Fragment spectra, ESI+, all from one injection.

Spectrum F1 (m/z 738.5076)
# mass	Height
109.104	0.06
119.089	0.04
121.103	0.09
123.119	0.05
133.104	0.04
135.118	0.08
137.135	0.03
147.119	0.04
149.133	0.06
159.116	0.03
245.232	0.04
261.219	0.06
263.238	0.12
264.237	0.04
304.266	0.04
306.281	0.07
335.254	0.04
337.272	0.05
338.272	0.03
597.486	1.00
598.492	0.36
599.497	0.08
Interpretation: PE 36:5, C41H72NO8P, [M+H]+; phosphatidylethanolamine by its class-specific fragments. Elutes at 8.8 min.
Fragment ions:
- m/z 135.118 C10H15+
- m/z 149.133 C11H17+
- m/z 263.238 C18H31O+
- m/z 304.266 C20H34NO+
- m/z 306.281 C20H36NO+

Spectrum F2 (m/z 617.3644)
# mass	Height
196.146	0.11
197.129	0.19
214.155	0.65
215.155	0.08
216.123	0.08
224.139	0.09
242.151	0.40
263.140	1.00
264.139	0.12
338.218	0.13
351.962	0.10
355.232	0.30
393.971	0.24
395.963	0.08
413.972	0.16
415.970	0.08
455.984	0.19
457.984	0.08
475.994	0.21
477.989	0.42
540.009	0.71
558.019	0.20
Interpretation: Likely formula C31H48N6O7 ([M+H]+, ion C31H49N6O7+). Class: Polypeptides. (p = 0.93). Elutes at 3.8 min.
Fragment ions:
- m/z 196.146 C10H18N3O+
- m/z 197.129 C10H17N2O2+
- m/z 215.155 C14H19N2+
- m/z 216.123 C10H18NO4+
- m/z 224.139 C11H18N3O2+
- m/z 242.151 C11H20N3O3+
- m/z 263.140 C14H19N2O3+
- m/z 264.139 C18H18NO+
- m/z 355.232 C12H31N6O6+

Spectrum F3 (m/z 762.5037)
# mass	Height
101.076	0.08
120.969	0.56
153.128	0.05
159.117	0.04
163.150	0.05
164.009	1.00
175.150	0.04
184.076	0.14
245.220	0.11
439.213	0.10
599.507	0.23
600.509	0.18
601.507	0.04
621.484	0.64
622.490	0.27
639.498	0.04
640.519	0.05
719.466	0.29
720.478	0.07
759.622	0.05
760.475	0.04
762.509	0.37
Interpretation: The ion is C41H74NNaO8P+. Class: Glycerophospholipids. (p = 0.95). Elutes at 9.9 min.
Fragment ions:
- m/z 120.969 C2H2O4P+
- m/z 153.128 C10H17O+
- m/z 164.009 C2H8NNaO4P+
- m/z 175.150 C13H19+
- m/z 184.076 C12H10NO+
- m/z 719.466 C39H69NaO8P+ loss of C2H5N
- m/z 762.509 C41H74NNaO8P+ precursor

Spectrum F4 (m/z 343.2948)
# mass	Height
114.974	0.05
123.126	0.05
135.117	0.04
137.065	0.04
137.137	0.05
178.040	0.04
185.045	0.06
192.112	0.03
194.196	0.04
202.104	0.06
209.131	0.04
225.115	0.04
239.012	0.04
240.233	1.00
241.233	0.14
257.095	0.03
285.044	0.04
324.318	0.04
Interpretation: The ion is C19H39N2O3+. Class: Carboxylic acids and derivatives. (p = 0.94). Elutes at 4.8 min.
Fragment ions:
- m/z 135.117 C10H15+
- m/z 240.233 C15H30NO+

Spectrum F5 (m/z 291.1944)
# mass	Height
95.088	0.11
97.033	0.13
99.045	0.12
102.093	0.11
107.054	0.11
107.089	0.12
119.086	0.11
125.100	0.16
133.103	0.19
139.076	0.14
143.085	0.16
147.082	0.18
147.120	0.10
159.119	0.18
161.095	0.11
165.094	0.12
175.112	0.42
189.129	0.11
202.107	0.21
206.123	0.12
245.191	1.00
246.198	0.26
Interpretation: The ion is C18H27O3+. (p = 0.99). Elutes at 5.8 min.
Fragment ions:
- m/z 99.045 C5H7O2+
- m/z 119.086 C9H11+
- m/z 139.076 C8H11O2+
- m/z 147.082 C10H11O+
- m/z 159.119 C12H15+
- m/z 175.112 C12H15O+
- m/z 189.129 C13H17O+
- m/z 245.191 C17H25O+ loss of CH2O2
- m/z 246.198 C17H26O+•
Possible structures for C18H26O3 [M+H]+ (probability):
- Trisporic acid, CCCCC=C(C)C=CC1=C(C)C(=O)CCC1(C)C(=O)O: 0.10
- other: 0.90

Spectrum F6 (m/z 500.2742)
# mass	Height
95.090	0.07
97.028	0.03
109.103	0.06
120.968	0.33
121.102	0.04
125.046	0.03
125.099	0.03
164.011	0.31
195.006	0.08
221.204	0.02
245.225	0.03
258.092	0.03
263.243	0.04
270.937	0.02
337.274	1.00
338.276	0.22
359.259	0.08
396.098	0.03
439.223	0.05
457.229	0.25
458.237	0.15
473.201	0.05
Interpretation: Lipid LPE 18:2 (C23H44NO7P, [M+Na]+); chains and positions are not fixed. (p = 0.90). Elutes at 5.7 min.
Fragment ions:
- m/z 109.103 C8H13+
- m/z 120.968 C2H2O4P+
- m/z 121.102 C9H13+
- m/z 359.259 C21H36NaO3+
- m/z 439.223 C21H37NaO6P+ loss of C2H7NO

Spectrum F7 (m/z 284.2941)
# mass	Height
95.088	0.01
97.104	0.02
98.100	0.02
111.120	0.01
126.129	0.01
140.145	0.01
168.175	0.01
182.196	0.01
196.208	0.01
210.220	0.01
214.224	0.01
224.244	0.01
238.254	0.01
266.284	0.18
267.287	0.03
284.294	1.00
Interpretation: Likely formula C18H37NO ([M+H]+, ion C18H38NO+). (p = 0.96). Elutes at 8.5 min.
Fragment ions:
- m/z 238.254 C16H32N+ loss of C2H6O
- m/z 266.284 C18H36N+ loss of H2O
- m/z 284.294 C18H38NO+ precursor
Possible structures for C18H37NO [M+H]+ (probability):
- N-octadecylidenehydroxylamine, CCCCCCCCCCCCCCCCCC=NO: 0.32
- N-octadecan-2-ylidenehydroxylamine, CCCCCCCCCCCCCCCCC(C)=NO: 0.13
- other: 0.55

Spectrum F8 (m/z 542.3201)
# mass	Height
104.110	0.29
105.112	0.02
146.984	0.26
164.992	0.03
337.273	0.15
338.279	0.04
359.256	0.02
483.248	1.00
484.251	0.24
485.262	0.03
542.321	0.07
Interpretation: Likely formula C26H50NO7P ([M+Na]+, ion C26H50NNaO7P+). (p = 0.99). Elutes at 5.8 min.
Fragment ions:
- m/z 337.273 C19H38NaO3+
- m/z 483.248 C23H41NaO7P+ loss of C3H9N
- m/z 542.321 C26H50NNaO7P+ precursor

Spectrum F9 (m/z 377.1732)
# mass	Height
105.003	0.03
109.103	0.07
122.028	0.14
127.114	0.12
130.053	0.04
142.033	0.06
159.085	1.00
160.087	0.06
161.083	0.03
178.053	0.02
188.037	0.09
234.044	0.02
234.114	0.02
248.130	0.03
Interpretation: Likely formula C16H28N2O6S ([M+H]+, ion C16H29N2O6S+). (p = 0.97). Elutes at 3.5 min.
Fragment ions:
- m/z 109.103 C8H13+
- m/z 122.028 C3H8NO2S+
- m/z 142.033 C6H8NOS+
- m/z 159.085 C8H15OS+
Possible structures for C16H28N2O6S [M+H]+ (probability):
- CCCCCC(=O)CCSCC(NC(=O)CCC(N)C(=O)O)C(=O)O (in silico): 0.19
- other: 0.81

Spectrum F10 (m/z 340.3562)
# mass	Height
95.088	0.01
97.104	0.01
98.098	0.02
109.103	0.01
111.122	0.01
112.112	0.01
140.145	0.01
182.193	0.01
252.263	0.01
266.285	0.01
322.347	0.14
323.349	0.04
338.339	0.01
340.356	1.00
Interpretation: Likely formula C22H45NO ([M+H]+, ion C22H46NO+). (p = 0.91). Elutes at 9.5 min.
Fragment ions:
- m/z 112.112 C7H14N+
- m/z 266.285 C18H36N+ loss of C4H10O
- m/z 322.347 C22H44N+ loss of H2O
- m/z 340.356 C22H46NO+ precursor
Possible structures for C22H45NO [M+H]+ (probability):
- 2-[[(Z)-icos-11-enyl]amino]ethanol, CCCCCCCCC=CCCCCCCCCCCNCCO: 0.28
- 3-(nonadec-1-enylamino)propan-1-ol, CCCCCCCCCCCCCCCCCC=CNCCCO: 0.06
- CCCCCCCCCCCCCCCCC1CCC(O)C(C)N1 (in silico): 0.03
- other: 0.63

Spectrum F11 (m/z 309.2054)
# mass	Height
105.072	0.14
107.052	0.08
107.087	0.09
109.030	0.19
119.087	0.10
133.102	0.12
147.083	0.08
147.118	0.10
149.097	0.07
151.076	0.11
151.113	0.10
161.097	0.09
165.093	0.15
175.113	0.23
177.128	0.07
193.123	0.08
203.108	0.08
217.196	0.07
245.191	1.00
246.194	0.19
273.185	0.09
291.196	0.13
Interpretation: The ion is C18H29O4+. (p = 1.00). Elutes at 5.5 min.
Fragment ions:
- m/z 107.087 C8H11+
- m/z 119.087 C9H11+
- m/z 133.102 C10H13+
- m/z 147.118 C11H15+
- m/z 149.097 C10H13O+
- m/z 151.076 C9H11O2+
- m/z 151.113 C10H15O+
- m/z 161.097 C11H13O+
- m/z 165.093 C10H13O2+
- m/z 175.113 C12H15O+
- m/z 177.128 C12H17O+
- m/z 193.123 C12H17O2+
- m/z 217.196 C16H25+ loss of C2H4O4
- m/z 245.191 C17H25O+ loss of CH2O2 + H2O
- m/z 273.185 C18H25O2+ loss of 2 H2O
- m/z 291.196 C18H27O3+ loss of H2O

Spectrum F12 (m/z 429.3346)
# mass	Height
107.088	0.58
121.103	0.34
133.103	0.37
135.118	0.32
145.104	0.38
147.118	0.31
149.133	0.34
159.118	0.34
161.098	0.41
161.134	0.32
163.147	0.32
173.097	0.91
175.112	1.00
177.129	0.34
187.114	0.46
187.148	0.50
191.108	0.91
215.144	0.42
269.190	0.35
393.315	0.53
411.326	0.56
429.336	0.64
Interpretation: Likely formula C28H44O3 ([M+H]+, ion C28H45O3+). (p = 0.77). Elutes at 8.1 min.
Fragment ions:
- m/z 135.118 C10H15+
- m/z 147.118 C11H15+
- m/z 149.133 C11H17+
- m/z 159.118 C12H15+
- m/z 161.098 C11H13O+
- m/z 161.134 C12H17+
- m/z 173.097 C12H13O+
- m/z 175.112 C12H15O+
- m/z 177.129 C12H17O+
- m/z 187.114 C13H15O+
- m/z 187.148 C14H19+
- m/z 191.108 C12H15O2+
- m/z 215.144 C15H19O+
- m/z 269.190 C19H25O+
- m/z 393.315 C28H41O+ loss of 2 H2O
- m/z 411.326 C28H43O2+ loss of H2O
- m/z 429.336 C28H45O3+ precursor
Possible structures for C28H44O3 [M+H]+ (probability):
- Ergosterol peroxide, CC(C)C(C)C=CC(C)C1CCC2C1(C)CCC1C23C=CC2(CC(O)CCC12C)OO3: 0.31
- CC(C)CC=CC(C)C1CCC2C1(C)CCC1C23C=CC2(CC(C)(O)CCC12C)OO3: 0.09
- CC(C)C(C)C=CC(C)C1CCC2(C)C1CCC1C3(C)CCC(O)CC34C=CC12OO4: 0.04
- other: 0.56

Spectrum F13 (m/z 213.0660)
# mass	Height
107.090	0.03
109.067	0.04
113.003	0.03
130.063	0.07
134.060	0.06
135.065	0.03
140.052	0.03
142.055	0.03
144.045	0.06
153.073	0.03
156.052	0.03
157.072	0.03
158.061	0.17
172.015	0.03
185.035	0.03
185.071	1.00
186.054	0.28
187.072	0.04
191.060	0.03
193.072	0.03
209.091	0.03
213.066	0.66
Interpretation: Putatively 2-Amino-3H-phenoxazin-3-one (C12H8N2O2, [M+H]+): Nc1cc2nc3ccccc3oc-2cc1=O. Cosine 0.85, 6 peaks. Elutes at 3.9 min.
Fragment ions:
- m/z 144.045 C9H6NO+ loss of C3H3NO
- m/z 158.061 C10H8NO+ loss of C2HNO
- m/z 185.071 C11H9N2O+ loss of CO
- m/z 213.066 C12H9N2O2+ precursor

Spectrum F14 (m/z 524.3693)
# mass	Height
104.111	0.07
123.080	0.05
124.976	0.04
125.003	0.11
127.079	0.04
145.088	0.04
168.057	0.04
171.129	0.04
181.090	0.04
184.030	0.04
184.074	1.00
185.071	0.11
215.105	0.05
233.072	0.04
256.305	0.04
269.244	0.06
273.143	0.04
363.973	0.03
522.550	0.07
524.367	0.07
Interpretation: The ion is C26H55NO7P+. (p = 1.00). Elutes at 6.6 min.
Fragment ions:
- m/z 123.080 C8H11O+
- m/z 184.074 C5H15NO4P+
- m/z 215.105 C7H20O5P+

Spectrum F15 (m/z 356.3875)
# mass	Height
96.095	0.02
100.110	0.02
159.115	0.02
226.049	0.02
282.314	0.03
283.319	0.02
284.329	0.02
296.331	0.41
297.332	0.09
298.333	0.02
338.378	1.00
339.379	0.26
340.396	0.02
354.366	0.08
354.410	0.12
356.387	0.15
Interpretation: Likely formula C23H49NO ([M+H]+, ion C23H50NO+). (p = 0.92). Elutes at 7.2 min.
Fragment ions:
- m/z 296.331 C20H42N+ loss of C3H8O
- m/z 338.378 C23H48N+ loss of H2O
- m/z 356.387 C23H50NO+ precursor

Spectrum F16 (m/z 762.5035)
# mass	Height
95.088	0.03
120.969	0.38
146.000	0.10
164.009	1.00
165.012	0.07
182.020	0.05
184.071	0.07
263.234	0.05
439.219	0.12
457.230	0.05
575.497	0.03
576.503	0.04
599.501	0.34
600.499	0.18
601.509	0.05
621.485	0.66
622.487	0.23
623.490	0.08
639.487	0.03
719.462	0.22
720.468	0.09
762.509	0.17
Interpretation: The ion is C41H74NNaO8P+. Class: Glycerophospholipids. (p = 0.95). Elutes at 12.1 min.
Fragment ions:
- m/z 120.969 C2H2O4P+
- m/z 146.000 C2H6NNaO3P+
- m/z 164.009 C2H8NNaO4P+
- m/z 182.020 C2H10NNaO5P+
- m/z 621.485 C39H66NaO4+
- m/z 719.462 C39H69NaO8P+ loss of C2H5N
- m/z 762.509 C41H74NNaO8P+ precursor

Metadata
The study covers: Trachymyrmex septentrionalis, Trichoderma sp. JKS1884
MS platform: maXis
Run details: treatment: untreated (dry); material: fungus garden; extract: dichloromethane:methanol 2:1; time: day 4
Title: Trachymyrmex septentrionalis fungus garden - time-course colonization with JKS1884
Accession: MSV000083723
